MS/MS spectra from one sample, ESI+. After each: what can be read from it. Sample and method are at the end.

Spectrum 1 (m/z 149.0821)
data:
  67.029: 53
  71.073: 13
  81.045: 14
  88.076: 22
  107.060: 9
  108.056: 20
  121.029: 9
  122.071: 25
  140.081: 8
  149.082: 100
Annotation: Composition C7H9N4+; not identified further. Confidence 0.99. Eluted at 1.0 min.

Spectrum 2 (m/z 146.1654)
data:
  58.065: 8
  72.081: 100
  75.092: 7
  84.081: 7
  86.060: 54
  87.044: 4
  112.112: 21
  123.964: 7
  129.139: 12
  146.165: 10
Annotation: spermidine, NCCCCNCCCN; C7H19N3, [M+H]+. No standard was run. Confidence 0.92. Eluted at 1.1 min.
Structure candidates for C7H19N3 [M+H]+, most likely first: spermidine, NCCCCNCCCN: 0.92 | not listed: 0.08

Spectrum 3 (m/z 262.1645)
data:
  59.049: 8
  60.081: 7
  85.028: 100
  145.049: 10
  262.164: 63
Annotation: [M+H]+ of CAR 5:0;O, C12H23NO5 (rule-based lipid annotation). Only the carbons, unsaturation and extra oxygens of the chain are known. Eluted at 1.1 min.

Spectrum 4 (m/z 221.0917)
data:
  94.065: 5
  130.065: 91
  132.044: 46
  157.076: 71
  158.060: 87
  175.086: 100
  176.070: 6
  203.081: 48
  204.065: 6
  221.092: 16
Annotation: Ion C11H13N2O3+, likely [M+H]+ of C11H12N2O3; structure open. Confidence 0.95. Eluted at 1.1 min.
Structure candidates for C11H12N2O3 [M+H]+, most likely first: Oxindolylalanine, NC(CC1C(=O)Nc2ccccc21)C(=O)O: 0.58 | O=C(O)C1CC2c3ccccc3NOC2N1: 0.04 | 2-(3-amino-2-oxo-3,4-dihydro-1H-quinolin-4-yl)acetic acid, NC1C(=O)Nc2ccccc2C1CC(=O)O: 0.04 | O=C(O)C1CC2(O)c3ccccc3NC2N1: 0.03 | not listed: 0.31

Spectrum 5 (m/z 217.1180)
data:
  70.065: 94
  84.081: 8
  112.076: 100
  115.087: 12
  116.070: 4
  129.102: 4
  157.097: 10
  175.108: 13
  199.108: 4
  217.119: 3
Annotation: C9H16N2O4, seen as [M+H]+. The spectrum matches 2,5-Bis(acetylamino)pentanoic acid, CC(=O)NCCCC(NC(C)=O)C(=O)O (MSI level 2). Eluted at 1.1 min.

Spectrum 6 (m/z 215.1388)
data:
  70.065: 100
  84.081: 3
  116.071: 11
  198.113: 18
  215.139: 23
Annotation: Ion C10H19N2O3+, likely [M+H]+ of C10H18N2O3; structure open. Class: Carboxylic acids and derivatives. Confidence 0.97. Eluted at 1.1 min.
Structure candidates for C10H18N2O3 [M+H]+, most likely first: 1-(5-aminopentanoyl)pyrrolidine-2-carboxylic acid, NCCCCC(=O)N1CCCC1C(=O)O (in silico): 0.19 | not listed: 0.81

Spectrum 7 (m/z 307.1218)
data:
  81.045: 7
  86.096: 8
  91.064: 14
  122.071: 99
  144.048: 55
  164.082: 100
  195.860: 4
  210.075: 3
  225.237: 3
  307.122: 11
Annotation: Ion C14H19N4O2S+, likely [M]+ of C14H19N4O2S; structure open. Class: Diazines. Confidence 0.98. Eluted at 1.1 min.
Structure candidates for C14H19N4O2S [M]+, most likely first: CC(=O)Nc1nc(C)ncc1C[n+]1csc(CCO)c1C (in silico): 0.20 | CC(=O)OCCc1sc[n+](Cc2cnc(C)nc2N)c1C: 0.09 | CC(=O)Nc1ccc(C[n+]2csc(CCO)c2C)c(N)n1: 0.03 | not listed: 0.68

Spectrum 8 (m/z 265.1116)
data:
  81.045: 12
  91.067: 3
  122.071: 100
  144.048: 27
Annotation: Composition C12H17N4OS+; not identified further. Class: Diazines. Confidence 1.00. Eluted at 1.2 min.

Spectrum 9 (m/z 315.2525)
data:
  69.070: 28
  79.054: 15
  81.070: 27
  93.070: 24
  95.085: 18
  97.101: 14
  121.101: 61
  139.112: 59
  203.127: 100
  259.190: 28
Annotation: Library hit: Dibutyl sebacate; C18H34O4; [M+H]+; C(CCCCCCCC(=O)OCCCC)C(=O)OCCCC. Compound class: Lipids and lipid-like molecules / Fatty Acyls. Eluted at 1.2 min.

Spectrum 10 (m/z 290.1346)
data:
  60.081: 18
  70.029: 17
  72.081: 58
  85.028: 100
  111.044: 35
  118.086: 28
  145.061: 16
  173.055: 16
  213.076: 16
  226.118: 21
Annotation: Ion C11H20N3O6+, likely [M+H]+ of C11H19N3O6; structure open. Confidence 0.99. Eluted at 1.2 min.
Structure candidates for C11H19N3O6 [M+H]+, most likely first: Asp-Gly-Val, CC(C)C(NC(=O)CNC(=O)C(N)CC(=O)O)C(=O)O: 0.08 | CC(C)C(NC(=O)CNC(=O)CC(N)C(=O)O)C(=O)O (in silico): 0.03 | not listed: 0.89

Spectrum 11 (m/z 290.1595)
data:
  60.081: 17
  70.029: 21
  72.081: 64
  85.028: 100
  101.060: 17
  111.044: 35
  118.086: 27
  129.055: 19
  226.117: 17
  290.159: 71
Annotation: [M+H]+ of CAR 6:1;O2, C13H23NO6 (rule-based lipid annotation). Eluted at 1.3 min.

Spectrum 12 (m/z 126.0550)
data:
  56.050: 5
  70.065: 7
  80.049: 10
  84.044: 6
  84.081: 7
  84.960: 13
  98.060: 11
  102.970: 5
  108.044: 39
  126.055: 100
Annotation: Composition C6H8NO2+; not identified further. Confidence 1.00. Eluted at 1.3 min.
Structure candidates for C6H7NO2 [M+H]+, most likely first: 4-Aminocatechol, Nc1ccc(O)c(O)c1: 0.15 | 4-aminobenzene-1,3-diol, Nc1ccc(O)cc1O: 0.06 | CC(=O)c1cc[nH]c1O (in silico): 0.03 | not listed: 0.76

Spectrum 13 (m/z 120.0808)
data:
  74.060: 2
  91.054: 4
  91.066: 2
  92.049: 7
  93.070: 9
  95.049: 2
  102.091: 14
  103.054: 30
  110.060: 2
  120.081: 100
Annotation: Composition C8H10N+; not identified further. Class: Organonitrogen compounds. Confidence 1.00. Eluted at 1.3 min.

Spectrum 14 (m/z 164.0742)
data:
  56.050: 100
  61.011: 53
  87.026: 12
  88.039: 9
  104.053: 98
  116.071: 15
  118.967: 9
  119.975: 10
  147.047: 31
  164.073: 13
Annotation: Level 2: Methionine methyl ester | C6H13NO2S | [M+H]+ | COC(=O)C(N)CCSC Regioisomers cannot be ruled out by MS2. (Organic acids and derivatives / Carboxylic acids and derivatives). Eluted at 1.3 min.

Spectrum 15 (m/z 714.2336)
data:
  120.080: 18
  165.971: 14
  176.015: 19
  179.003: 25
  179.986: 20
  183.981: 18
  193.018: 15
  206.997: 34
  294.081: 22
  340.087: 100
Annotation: Not annotated. Eluted at 1.4 min.

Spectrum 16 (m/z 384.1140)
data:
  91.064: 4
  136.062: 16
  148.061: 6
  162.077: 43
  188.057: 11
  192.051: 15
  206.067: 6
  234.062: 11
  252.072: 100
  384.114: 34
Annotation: [M+H]+, C14H17N5O8, c12ncnc(NC(CC(=O)O)C(=O)O)c1ncn2C1OC(CO)C(O)C1O, S-N6-succinyladenosine [level 2]. Belongs to Nucleosides, nucleotides, and analogues / Purine nucleosides. Eluted at 1.4 min.

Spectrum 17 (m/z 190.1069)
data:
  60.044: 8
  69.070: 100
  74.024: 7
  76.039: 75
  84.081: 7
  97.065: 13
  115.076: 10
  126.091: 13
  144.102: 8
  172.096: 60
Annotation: Composition C8H16NO4+; not identified further. Class: Carboxylic acids and derivatives. Confidence 1.00. Eluted at 1.4 min.

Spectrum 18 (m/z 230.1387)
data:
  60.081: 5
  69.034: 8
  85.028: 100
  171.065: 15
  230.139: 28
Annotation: Level 3: CAR 4:1 | C11H19NO4 | [M+H]+. Eluted at 1.4 min.

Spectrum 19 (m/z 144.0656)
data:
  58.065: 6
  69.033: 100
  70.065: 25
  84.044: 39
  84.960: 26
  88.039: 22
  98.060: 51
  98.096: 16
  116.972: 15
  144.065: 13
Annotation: Composition C6H10NO3+; not identified further. Confidence 0.99. Eluted at 1.4 min.

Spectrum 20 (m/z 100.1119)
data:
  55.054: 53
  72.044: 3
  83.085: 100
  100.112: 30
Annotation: Composition C6H14N+; not identified further. Class: Organonitrogen compounds. Confidence 1.00. Eluted at 1.5 min.

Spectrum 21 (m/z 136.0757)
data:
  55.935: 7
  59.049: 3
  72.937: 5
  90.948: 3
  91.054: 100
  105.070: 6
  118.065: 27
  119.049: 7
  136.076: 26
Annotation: Composition C8H10NO+; not identified further. Class: Benzene and substituted derivatives. Confidence 1.00. Eluted at 1.5 min.

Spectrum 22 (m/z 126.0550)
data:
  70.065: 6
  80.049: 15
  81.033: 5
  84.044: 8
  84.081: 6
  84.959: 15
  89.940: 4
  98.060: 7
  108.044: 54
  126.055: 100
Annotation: Ion C6H8NO2+, likely [M+H]+ of C6H7NO2; structure open. Confidence 0.91. Eluted at 1.7 min.
Structure candidates for C6H7NO2 [M+H]+, most likely first: 4-Aminocatechol, Nc1ccc(O)c(O)c1: 0.13 | 3-aminobenzene-1,2-diol, Nc1cccc(O)c1O: 0.03 | 4-aminobenzene-1,3-diol, Nc1ccc(O)cc1O: 0.03 | not listed: 0.81

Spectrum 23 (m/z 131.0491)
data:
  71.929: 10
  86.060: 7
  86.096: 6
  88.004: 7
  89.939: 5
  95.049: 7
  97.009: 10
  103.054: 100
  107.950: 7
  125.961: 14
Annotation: Composition C9H7O+; not identified further. Confidence 1.00. Eluted at 1.7 min.
Structure candidates for C9H8O2 [M+H-H2O]+, most likely first: Cinnamic acid, O=C(O)C=Cc1ccccc1: 0.37 | not listed: 0.63

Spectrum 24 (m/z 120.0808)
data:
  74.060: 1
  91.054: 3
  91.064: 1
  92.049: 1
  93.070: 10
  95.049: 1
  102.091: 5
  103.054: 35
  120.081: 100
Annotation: Composition C8H10N+; not identified further. Class: Organonitrogen compounds. Confidence 1.00. Eluted at 1.7 min.

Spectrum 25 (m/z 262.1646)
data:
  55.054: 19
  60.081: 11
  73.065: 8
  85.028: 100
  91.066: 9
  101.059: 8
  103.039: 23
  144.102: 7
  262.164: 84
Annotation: Lipid: CAR 5:0;O (C12H23NO5, [M+H]+). Eluted at 1.7 min.

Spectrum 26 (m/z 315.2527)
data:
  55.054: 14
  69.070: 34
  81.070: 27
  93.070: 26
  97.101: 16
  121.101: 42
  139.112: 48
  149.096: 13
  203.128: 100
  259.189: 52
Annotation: [M+H]+, C18H34O4, CCCCOC(=O)CCCCCCCCC(=O)OCCCC, Dibutyl sebacate [level 2] Isomers are not excluded. Eluted at 1.8 min.

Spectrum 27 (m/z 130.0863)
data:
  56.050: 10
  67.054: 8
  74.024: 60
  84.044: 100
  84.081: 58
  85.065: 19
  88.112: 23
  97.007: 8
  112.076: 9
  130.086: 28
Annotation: Composition C6H12NO2+; not identified further. Class: Carboxylic acids and derivatives. Confidence 1.00. Eluted at 1.8 min.
Structure candidates for C6H13NO3 [M+H-H2O]+, most likely first: Hydroxyisoleucine, CC(O)C(C)C(N)C(=O)O: 0.10 | 2-amino-4-hydroxyhexanoic acid, CCC(O)CC(N)C(=O)O: 0.05 | not listed: 0.85

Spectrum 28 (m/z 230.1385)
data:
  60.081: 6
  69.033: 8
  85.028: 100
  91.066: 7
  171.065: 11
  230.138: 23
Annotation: Lipid: CAR 4:1 (C11H19NO4, [M+H]+). Eluted at 1.9 min.

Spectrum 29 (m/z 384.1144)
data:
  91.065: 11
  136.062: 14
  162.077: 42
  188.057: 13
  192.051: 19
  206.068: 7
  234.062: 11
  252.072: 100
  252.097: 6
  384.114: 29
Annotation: Level 2: S-N6-succinyladenosine | C14H17N5O8 | [M+H]+ | O=C(O)CC(Nc1ncnc2c1ncn2C1OC(CO)C(O)C1O)C(=O)O Stereochemistry is not determined. Belongs to Nucleosides, nucleotides, and analogues > Purine nucleosides. Eluted at 1.9 min.

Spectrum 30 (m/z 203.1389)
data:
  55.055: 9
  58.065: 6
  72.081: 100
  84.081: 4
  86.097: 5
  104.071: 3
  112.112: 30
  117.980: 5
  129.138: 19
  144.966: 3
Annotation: Composition C9H19N2O3+; not identified further. Class: Carboxylic acids and derivatives. Confidence 1.00. Eluted at 1.9 min.

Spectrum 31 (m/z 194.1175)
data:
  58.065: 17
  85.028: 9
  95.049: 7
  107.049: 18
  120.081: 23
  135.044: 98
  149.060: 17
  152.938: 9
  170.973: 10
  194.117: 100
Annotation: Ion C11H16NO2+, likely [M+H]+ of C11H15NO2; structure open. Confidence 0.93. Eluted at 1.9 min.

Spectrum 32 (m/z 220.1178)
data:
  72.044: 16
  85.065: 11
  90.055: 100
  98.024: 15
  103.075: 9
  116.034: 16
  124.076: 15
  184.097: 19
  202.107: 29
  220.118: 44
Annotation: C9H17NO5, seen as [M+H]+. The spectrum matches pantothenic acid, CC(C)(CO)C(O)C(=O)NCCC(=O)O (MSI level 2). Eluted at 1.9 min.

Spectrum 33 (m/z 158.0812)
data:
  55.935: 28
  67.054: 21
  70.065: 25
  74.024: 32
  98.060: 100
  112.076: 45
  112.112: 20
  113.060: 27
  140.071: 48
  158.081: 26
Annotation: Composition C7H12NO3+; not identified further. Confidence 0.97. Eluted at 1.9 min.

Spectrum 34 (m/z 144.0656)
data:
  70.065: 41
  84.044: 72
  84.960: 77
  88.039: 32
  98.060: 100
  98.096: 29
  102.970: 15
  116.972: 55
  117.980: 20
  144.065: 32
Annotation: Composition C6H10NO3+; not identified further. Confidence 0.99. Eluted at 2.0 min.

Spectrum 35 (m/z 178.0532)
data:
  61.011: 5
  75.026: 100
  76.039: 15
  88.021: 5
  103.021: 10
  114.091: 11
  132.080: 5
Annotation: Ion C6H12NO3S+, likely [M+H]+ of C6H11NO3S; structure open. Confidence 0.99. Eluted at 2.0 min.
Structure candidates for C6H11NO3S [M+H]+, most likely first: 2-(3-methylsulfanylpropanoylamino)acetic acid, CSCCC(=O)NCC(=O)O (in silico): 0.20 | not listed: 0.80

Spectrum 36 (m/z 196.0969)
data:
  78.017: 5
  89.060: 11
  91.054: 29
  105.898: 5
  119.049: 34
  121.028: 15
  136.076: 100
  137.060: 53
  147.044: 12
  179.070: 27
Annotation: Tyrosine methyl ester, C10H13NO3, [M+H]+, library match (level 2). SMILES COC(=O)C(N)Cc1ccc(O)cc1 Stereochemistry is not determined. Belongs to Carboxylic acids and derivatives. Eluted at 2.0 min.

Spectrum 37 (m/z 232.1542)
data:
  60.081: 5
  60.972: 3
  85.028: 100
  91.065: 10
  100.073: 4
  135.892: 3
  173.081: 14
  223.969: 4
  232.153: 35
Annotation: Fragments are those of a acylcarnitine. Mass fits CAR 4:0, C11H21NO4, as [M+H]+. Branching and the place of the chain on the backbone are not determined. Eluted at 2.1 min.

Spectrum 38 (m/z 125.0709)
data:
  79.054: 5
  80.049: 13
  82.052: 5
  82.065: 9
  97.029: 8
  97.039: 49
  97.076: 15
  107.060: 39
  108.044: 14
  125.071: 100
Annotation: Composition C6H9N2O+; not identified further. Confidence 0.99. Eluted at 2.1 min.
Structure candidates for C6H8N2O [M+H]+, most likely first: 4-prop-2-enyl-1,3-dihydroimidazol-2-one, C=CCc1c[nH]c(=O)[nH]1: 0.06 | 4-prop-2-enyl-1,2-dihydropyrazol-3-one, C=CCc1c[nH][nH]c1=O: 0.05 | not listed: 0.89

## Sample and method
Species: Mus musculus
Mass spectrometer: Q Exactive
Extract: 70% methanol
Genotype: Baat knockout
Material: kidney
Data set: BAAT knockout mouse metabolome
Keywords: Mouse, bile acid, BAAT
